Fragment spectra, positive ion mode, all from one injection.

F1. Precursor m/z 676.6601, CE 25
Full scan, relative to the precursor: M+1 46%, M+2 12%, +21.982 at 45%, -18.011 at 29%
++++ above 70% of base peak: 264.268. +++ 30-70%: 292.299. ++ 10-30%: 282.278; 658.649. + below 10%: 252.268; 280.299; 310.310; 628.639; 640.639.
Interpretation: Cer 44:2;O2, C44H85NO3, [M+H]+; ceramide by its class-specific fragments. RT = 14.2 min.
Peak assignments: 264.268 C18H34N+; 282.278 C18H36NO+; 310.310 C20H40NO+; 640.639 C44H82NO+ (2 H2O lost); 658.649 C44H84NO2+ (H2O lost)

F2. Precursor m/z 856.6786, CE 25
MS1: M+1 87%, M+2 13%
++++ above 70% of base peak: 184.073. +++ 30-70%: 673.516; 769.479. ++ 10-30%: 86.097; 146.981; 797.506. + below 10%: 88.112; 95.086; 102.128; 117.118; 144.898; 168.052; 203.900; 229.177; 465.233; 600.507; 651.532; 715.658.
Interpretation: Composition C49H95NO8P+; not identified further. Likely class: Glycerophospholipids. RT = 14.2 min.
Peak assignments: 86.097 C5H12N+; 88.112 C5H14N+; 95.086 C7H11+; 102.128 C6H16N+; 184.073 C5H15NO4P+; 651.532 C36H76O7P+; 673.516 C38H74O7P+; 715.658 C47H87O4+

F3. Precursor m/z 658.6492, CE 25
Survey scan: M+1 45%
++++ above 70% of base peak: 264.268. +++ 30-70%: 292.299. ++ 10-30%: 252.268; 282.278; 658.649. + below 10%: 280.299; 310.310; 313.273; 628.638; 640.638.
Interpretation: Composition C44H84NO2+; not identified further. RT = 14.2 min.
Peak assignments: 252.268 C17H34N+; 264.268 C18H34N+; 280.299 C19H38N+; 282.278 C18H36NO+; 292.299 C20H38N+; 310.310 C20H40NO+; 640.638 C44H82NO+ (H2O lost); 658.649 C44H84NO2+ (precursor)

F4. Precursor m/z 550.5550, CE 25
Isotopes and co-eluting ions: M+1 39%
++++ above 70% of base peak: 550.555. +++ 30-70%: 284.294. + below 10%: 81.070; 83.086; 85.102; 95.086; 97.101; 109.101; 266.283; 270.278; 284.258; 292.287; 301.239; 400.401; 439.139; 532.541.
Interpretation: Composition C36H72NO2+; not identified further. RT = 14.2 min.
Peak assignments: 81.070 C6H9+; 95.086 C7H11+; 97.101 C7H13+; 284.294 C18H38NO+; 550.555 C36H72NO2+ (precursor)

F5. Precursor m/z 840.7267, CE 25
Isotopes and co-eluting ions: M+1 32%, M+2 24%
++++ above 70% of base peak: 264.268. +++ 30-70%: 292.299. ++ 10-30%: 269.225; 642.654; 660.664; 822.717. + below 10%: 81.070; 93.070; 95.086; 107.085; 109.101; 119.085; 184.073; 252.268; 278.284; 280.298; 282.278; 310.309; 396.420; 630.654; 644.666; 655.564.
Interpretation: hexosylceramide; HexCer 44:1;O2; C50H97NO8; [M+H]+. RT = 14.3 min.
Peak assignments: 95.086 C7H11+; 252.268 C17H34N+; 642.654 C44H84NO+; 660.664 C44H86NO2+; 822.717 C50H96NO7+ (H2O lost)

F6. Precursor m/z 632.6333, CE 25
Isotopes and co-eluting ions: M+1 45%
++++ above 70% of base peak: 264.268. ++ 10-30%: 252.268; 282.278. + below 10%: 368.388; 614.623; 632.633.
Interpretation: Composition C42H82NO2+; not identified further. RT = 14.3 min.
Peak assignments: 252.268 C17H34N+; 264.268 C18H34N+; 282.278 C18H36NO+; 632.633 C42H82NO2+ (precursor)

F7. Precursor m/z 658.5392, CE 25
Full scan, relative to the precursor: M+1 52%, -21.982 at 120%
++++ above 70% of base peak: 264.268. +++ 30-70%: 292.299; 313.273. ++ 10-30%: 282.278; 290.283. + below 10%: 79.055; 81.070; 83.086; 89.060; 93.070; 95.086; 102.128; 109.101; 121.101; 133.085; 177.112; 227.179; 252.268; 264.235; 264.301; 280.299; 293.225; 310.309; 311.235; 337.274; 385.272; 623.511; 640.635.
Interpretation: Composition C41H72NO5+; not identified further. Likely class: Glycerolipids. RT = 14.4 min.
Peak assignments: 81.070 C6H9+; 95.086 C7H11+; 109.101 C8H13+; 264.268 C18H34N+; 282.278 C18H36NO+; 292.299 C20H38N+; 313.273 C19H37O3+

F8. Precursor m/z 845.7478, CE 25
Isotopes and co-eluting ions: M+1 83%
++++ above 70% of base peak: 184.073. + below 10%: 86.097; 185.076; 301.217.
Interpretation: Lipid: SM 44:0;O2 (C49H101N2O6P, [M+H]+). RT = 14.4 min.
Peak assignments: 184.073 C5H15NO4P+

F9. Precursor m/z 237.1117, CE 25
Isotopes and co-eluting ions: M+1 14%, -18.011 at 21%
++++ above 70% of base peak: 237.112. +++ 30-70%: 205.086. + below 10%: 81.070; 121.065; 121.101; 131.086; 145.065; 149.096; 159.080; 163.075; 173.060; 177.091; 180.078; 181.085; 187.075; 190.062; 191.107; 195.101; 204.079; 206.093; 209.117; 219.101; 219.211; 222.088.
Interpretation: Composition C13H17O4+; not identified further. RT = 14.5 min.
Peak assignments: 121.065 C8H9O+; 131.086 C10H11+; 149.096 C10H13O+ (C3H4O3 lost); 159.080 C11H11O+ (C2H6O3 lost); 173.060 C11H9O2+ (C2H8O2 lost); 177.091 C11H13O2+ (C2H4O2 lost); 187.075 C12H11O2+ (CH6O2 lost); 205.086 C12H13O3+ (CH4O lost); 237.112 C13H17O4+ (precursor)

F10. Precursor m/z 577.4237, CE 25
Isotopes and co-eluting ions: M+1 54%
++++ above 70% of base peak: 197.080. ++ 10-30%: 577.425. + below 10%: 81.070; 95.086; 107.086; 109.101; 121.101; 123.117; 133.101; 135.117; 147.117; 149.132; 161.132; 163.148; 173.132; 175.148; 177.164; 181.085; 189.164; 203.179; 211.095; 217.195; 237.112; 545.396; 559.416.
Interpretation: Composition C38H57O4+; not identified further. Likely class: Prenol lipids. RT = 14.5 min.
Peak assignments: 81.070 C6H9+; 95.086 C7H11+; 109.101 C8H13+; 121.101 C9H13+; 123.117 C9H15+; 135.117 C10H15+; 149.132 C11H17+; 163.148 C12H19+; 189.164 C14H21+; 197.080 C10H13O4+; 237.112 C13H17O4+; 577.425 C38H57O4+ (precursor)

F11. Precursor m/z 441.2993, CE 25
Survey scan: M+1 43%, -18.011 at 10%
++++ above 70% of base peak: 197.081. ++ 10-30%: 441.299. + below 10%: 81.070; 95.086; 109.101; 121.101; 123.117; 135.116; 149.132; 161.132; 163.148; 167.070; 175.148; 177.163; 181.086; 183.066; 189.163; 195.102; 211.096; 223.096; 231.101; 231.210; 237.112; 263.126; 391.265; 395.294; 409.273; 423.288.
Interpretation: Tentative composition C28H41O4+. RT = 14.5 min.
Peak assignments: 81.070 C6H9+; 95.086 C7H11+; 109.101 C8H13+; 121.101 C9H13+; 123.117 C9H15+; 135.116 C10H15+; 149.132 C11H17+; 181.086 C10H13O3+; 189.163 C14H21+; 197.081 C10H13O4+; 231.101 C14H15O3+; 237.112 C13H17O4+; 395.294 C27H39O2+ (CH2O2 lost); 409.273 C27H37O3+ (CH4O lost); 423.288 C28H39O3+ (H2O lost); 441.299 C28H41O4+ (precursor)

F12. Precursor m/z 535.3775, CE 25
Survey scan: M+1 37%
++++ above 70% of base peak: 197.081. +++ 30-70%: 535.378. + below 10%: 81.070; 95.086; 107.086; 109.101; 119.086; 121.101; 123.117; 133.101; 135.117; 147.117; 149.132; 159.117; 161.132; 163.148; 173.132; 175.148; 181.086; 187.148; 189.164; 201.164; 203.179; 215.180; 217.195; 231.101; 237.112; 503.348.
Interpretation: Tentative composition C35H51O4+. RT = 14.5 min.
Peak assignments: 81.070 C6H9+; 95.086 C7H11+; 109.101 C8H13+; 121.101 C9H13+; 123.117 C9H15+; 135.117 C10H15+; 147.117 C11H15+; 149.132 C11H17+; 161.132 C12H17+; 181.086 C10H13O3+; 189.164 C14H21+; 197.081 C10H13O4+; 237.112 C13H17O4+; 535.378 C35H51O4+ (precursor)

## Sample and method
Organism or sample type: Mus musculus
Acquired on: Thermo Q Exactive Plus Orbitrap
Study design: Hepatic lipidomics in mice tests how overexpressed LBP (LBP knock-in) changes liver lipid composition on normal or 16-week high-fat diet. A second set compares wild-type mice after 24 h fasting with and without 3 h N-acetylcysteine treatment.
Material: liver
Treatment: 24 h fasting then N-acetylcysteine
Time: 3 h NAC
Genotype: wild type
Method: positive mode, reversed phase C18
Project: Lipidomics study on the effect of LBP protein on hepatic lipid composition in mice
